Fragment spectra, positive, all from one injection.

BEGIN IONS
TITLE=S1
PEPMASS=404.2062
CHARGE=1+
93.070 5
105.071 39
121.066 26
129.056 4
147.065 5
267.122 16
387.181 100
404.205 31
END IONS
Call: C22H30NO6+; most likely C22H26O6 as [M+NH4]+. No structure assigned. (p = 0.99). RT 0.4 min.
Peaks:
  404.205 precursor
  387.181 C22H27O6+ (loss of NH3)
  267.122 C14H19O5+ (loss of C8H11NO)
  147.065 C6H11O4+
  121.066 C8H9O+
  93.070 C7H9+
Chance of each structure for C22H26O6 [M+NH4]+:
  Cc1ccc(C2OC3COC(c4ccc(C)cc4)OC3C(C(O)CO)O2)cc1 (47%)
  Cc1cccc(C2OC3COC(c4cccc(C)c4)OC3C(C(O)CO)O2)c1 (6%)
  Cc1ccccc1C1OC2COC(c3ccccc3C)OC2C(C(O)CO)O1 (5%)
  Cc1ccc(C2OCC(C3OC(c4ccc(C)cc4)OC3C(O)CO)O2)cc1 (4%)
  none of these (38%)

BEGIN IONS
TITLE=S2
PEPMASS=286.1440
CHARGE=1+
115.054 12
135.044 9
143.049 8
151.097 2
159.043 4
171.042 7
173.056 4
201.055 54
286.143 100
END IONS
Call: C17H19NO3, seen as [M+H]+. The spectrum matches Piperine, O=C(C=CC=Cc1ccc2c(c1)OCO2)N1CCCCC1 (MSI level 2). Compound class: Alkaloids and derivatives. RT 0.6 min.
Peaks:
  286.143 precursor
  201.055 C12H9O3+ (piece *C(=O)C=CC=Cc1ccc2c(c1)OCO2)
  159.043 C10H7O2+ (loss of C7H13NO)
  143.049 C10H7O+ (loss of C7H13NO2)
  135.044 C8H7O2+ (loss of C9H13NO)
  115.054 C9H7+ (loss of C8H13NO3)

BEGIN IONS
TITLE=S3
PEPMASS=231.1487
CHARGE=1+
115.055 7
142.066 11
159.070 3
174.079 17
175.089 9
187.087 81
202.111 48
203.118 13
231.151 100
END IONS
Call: C14H19N2O+; most likely C14H18N2O as [M+H]+. No structure assigned. (p = 0.93). RT 0.7 min.
Peaks:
  231.151 precursor
  203.118 C12H15N2O+ (loss of C2H4)
  202.111 C12H14N2O+•
  187.087 C11H11N2O+ (loss of C3H8)
  174.079 C10H10N2O+•
  142.066 C10H8N+ (loss of C4H11NO)
  115.055 C9H7+ (loss of C5H12N2O)

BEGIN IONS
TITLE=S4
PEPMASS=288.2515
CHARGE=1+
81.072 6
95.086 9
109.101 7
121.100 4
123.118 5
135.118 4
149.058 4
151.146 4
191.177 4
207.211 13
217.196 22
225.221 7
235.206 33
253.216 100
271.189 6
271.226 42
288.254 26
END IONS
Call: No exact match. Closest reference: Nephrosteranic acid, CCCCCCCCCCCC1OC(=O)C(C)C1C(=O)O ([M+NH4]+ 316.2482), shifted by -27.9949 (-CO). Likely C16H30O3, observed as [M+NH4]+. Treat the relationship as a lead only. RT 0.8 min.
Peaks:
  288.254 precursor
  271.226 C16H31O3+ (loss of NH3)
  253.216 C16H29O2+ (loss of H2O + NH3)
  235.206 C16H27O+ (loss of 2 H2O + NH3)
  225.221 C15H29O+ (loss of CH5NO2)
  217.196 C16H25+ (loss of H9NO3)
  207.211 C15H27+ (loss of CH7NO3)
  121.100 C9H13+ (loss of C7H21NO3)
  109.101 C8H13+ (loss of C8H21NO3)
  95.086 C7H11+ (loss of C9H23NO3)

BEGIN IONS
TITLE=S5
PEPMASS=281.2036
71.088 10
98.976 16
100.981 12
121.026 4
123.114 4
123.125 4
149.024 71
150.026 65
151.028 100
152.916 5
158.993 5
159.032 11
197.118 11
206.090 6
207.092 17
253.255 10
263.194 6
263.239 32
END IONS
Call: No confident match or formula. RT 1.0 min.

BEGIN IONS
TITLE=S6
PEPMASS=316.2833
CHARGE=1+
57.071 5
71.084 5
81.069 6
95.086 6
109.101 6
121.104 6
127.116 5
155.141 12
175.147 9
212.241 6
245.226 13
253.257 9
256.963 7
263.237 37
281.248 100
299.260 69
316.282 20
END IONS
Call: C18H38NO3+; most likely C18H34O3 as [M+NH4]+. No structure assigned. Class: Fatty Acyls. (p = 0.96). RT 1.1 min.
Peaks:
  316.282 precursor
  299.260 C18H35O3+ (loss of NH3)
  281.248 C18H33O2+ (loss of H2O + NH3)
  263.237 C18H31O+ (loss of 2 H2O + NH3)
  245.226 C18H29+ (loss of H9NO3)
  109.101 C8H13+
  95.086 C7H11+
  81.069 C6H9+
Chance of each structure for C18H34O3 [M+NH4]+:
  10-Oxooctadecanoic acid, CCCCCCCCC(=O)CCCCCCCCC(=O)O (19%)
  FA 18:1+1O, CCCCCCCCC1OC1CCCCCCCC(=O)O (13%)
  9-Oxooctadecanoic acid, CCCCCCCCCC(=O)CCCCCCCC(=O)O (10%)
  8-oxo-octadecanoic acid, CCCCCCCCCCC(=O)CCCCCCC(=O)O (3%)
  12-Oxooctadecanoic acid, CCCCCCC(=O)CCCCCCCCCCC(=O)O (3%)
  none of these (52%)

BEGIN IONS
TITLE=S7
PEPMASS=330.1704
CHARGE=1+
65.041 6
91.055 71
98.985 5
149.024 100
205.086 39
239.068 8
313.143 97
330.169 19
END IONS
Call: [M+NH4]+ of C19H20O4: Benzyl butyl phthalate, CCCCOC(=O)c1ccccc1C(=O)OCc1ccccc1, or an isomer much like it. Class: Benzene and substituted derivatives. (p = 0.99). RT 1.1 min.
Peaks:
  330.169 precursor
  313.143 C19H21O4+ (loss of NH3)
  205.086 C12H13O3+ (loss of C7H11NO)
  149.024 C8H5O3+ (loss of C11H19NO)
  91.055 C7H7+
Chance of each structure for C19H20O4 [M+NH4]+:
  Benzyl butyl phthalate, CCCCOC(=O)c1ccccc1C(=O)OCc1ccccc1 (99%)
  none of these (1%)

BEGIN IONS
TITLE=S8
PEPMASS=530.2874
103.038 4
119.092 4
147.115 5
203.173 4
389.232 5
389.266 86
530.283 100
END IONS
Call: Unknown. RT 1.3 min.

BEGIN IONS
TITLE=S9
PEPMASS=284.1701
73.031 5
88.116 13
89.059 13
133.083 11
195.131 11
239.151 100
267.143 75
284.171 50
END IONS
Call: No annotation. RT 1.4 min.

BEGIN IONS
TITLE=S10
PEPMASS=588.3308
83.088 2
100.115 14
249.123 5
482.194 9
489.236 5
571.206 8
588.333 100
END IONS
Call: No confident match or formula. RT 1.4 min.

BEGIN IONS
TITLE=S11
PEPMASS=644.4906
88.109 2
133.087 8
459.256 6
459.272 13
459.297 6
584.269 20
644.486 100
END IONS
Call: Unknown. RT 2.3 min.

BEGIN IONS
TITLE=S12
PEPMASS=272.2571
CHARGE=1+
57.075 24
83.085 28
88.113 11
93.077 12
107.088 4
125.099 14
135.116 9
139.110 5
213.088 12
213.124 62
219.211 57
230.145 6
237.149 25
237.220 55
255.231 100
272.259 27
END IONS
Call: Ion formula C16H34NO2+; adduct and structure open. (p = 0.97). RT 2.4 min.
Peaks:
  272.259 precursor
  255.231 C16H31O2+ (loss of NH3)
  237.220 C16H29O+ (loss of H2O + NH3)
  219.211 C16H27+ (loss of 2 H2O + NH3)
  135.116 C10H15+ (loss of C6H19NO2)
  88.113 C5H14N+ (loss of C11H20O2)
  83.085 C6H11+ (loss of C10H23NO2)
Chance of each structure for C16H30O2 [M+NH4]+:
  5-Dodecyldihydro-2(3H)-furanone, CCCCCCCCCCCCC1CCC(=O)O1 (29%)
  5-hexadecanolide, CCCCCCCCCCCC1CCCC(=O)O1 (10%)
  none of these (61%)

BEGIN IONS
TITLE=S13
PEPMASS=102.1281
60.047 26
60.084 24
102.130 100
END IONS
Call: No confident match or formula. RT 2.6 min.

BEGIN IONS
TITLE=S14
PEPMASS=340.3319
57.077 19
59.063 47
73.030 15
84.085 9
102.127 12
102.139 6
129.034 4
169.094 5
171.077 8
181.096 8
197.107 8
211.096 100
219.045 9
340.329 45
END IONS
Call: Unknown. RT 2.7 min.

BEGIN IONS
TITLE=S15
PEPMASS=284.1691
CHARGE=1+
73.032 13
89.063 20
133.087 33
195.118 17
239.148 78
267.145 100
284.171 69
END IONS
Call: C11H26NO7+; most likely C11H22O7 as [M+NH4]+. No structure assigned. (p = 0.93). RT 2.9 min.
Peaks:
  284.171 precursor
  267.145 C11H23O7+ (loss of NH3)
  239.148 C10H23O6+ (loss of CH3NO)
  133.087 C6H13O3+ (loss of C5H13NO4)
Chance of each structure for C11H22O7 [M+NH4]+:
  O=COCCOCCOCCOCCOCCO (in silico) (22%)
  none of these (78%)

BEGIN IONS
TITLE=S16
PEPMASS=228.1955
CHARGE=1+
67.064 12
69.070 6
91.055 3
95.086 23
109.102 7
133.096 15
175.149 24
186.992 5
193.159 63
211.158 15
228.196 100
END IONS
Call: Ion formula C13H26NO2+; adduct and structure open. (p = 0.99). RT 3.0 min.
Peaks:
  228.196 precursor
  193.159 C13H21O+ (loss of H2O + NH3)
  175.149 C13H19+ (loss of 2 H2O + NH3)
  109.102 C8H13+ (loss of C5H13NO2)
  95.086 C7H11+ (loss of C6H15NO2)
  91.055 C7H7+ (loss of C6H19NO2)
  69.070 C5H9+ (loss of C8H17NO2)

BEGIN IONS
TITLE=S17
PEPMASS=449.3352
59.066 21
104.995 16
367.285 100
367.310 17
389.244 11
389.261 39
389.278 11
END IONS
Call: No annotation. RT 3.1 min.

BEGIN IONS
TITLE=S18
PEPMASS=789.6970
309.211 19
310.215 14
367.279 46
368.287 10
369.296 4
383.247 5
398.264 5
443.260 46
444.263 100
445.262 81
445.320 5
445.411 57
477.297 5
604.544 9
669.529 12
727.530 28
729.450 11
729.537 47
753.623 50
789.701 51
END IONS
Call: No annotation. RT 3.2 min.

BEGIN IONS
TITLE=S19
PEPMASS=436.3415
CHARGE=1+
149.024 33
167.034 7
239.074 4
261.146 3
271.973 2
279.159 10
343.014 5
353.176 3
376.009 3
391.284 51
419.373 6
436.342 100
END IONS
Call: C26H46NO4+; most likely C26H42O4 as [M+NH4]+. No structure assigned. Class: Benzene and substituted derivatives. (p = 0.93). RT 3.6 min.
Peaks:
  436.342 precursor
  391.284 C24H39O4+ (loss of C2H7N)
  279.159 C16H23O4+ (loss of C10H23N)
  167.034 C8H7O4+
  149.024 C8H5O3+

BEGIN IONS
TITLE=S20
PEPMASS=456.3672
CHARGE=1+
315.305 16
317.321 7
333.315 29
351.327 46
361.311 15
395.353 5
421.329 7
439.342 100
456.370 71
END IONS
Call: C26H50NO5+; most likely C26H46O5 as [M+NH4]+. No structure assigned. (p = 0.97). RT 3.9 min.
Peaks:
  456.370 precursor
  439.342 C26H47O5+ (loss of NH3)
  421.329 C26H45O4+ (loss of H2O + NH3)
  395.353 C25H47O3+ (loss of CH3NO2)
  361.311 C24H41O2+ (loss of C2H9NO3)
  351.327 C23H43O2+ (loss of C3H7NO3)
  333.315 C23H41O+ (loss of C3H9NO4)
  317.321 C23H41+ (loss of C3H9NO5)
  315.305 C23H39+ (loss of C3H11NO5)
Chance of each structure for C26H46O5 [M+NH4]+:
  CCCCCCCCCCCCCCCCCC=C1CC(CO)(COC(C)=O)OC1=O (46%)
  none of these (54%)

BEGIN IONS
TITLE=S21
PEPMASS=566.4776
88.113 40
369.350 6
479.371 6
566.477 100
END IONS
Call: Not annotated. RT 4.1 min.

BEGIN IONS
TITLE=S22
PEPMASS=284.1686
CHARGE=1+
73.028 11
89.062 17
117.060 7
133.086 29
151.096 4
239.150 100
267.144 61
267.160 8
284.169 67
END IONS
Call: C11H26NO7+; most likely C11H22O7 as [M+NH4]+. No structure assigned. (p = 0.94). RT 4.3 min.
Peaks:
  284.169 precursor
  267.144 C11H23O7+ (loss of NH3)
  239.150 C10H23O6+ (loss of CH3NO)
  151.096 C6H15O4+ (loss of C5H11NO3)
  133.086 C6H13O3+ (loss of C5H13NO4)
  73.028 C3H5O2+
Chance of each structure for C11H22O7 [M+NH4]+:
  O=COCCOCCOCCOCCOCCO (in silico) (22%)
  none of these (78%)

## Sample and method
Source: Homo sapiens
Material: subcutaneous adipose tissue
Treatment: before acute exercise
Method: QTOF positive mode
Title: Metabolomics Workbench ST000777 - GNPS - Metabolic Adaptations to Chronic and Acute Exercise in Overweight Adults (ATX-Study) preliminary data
Keywords: Metabolomics Workbench, ST000777, MS analysis
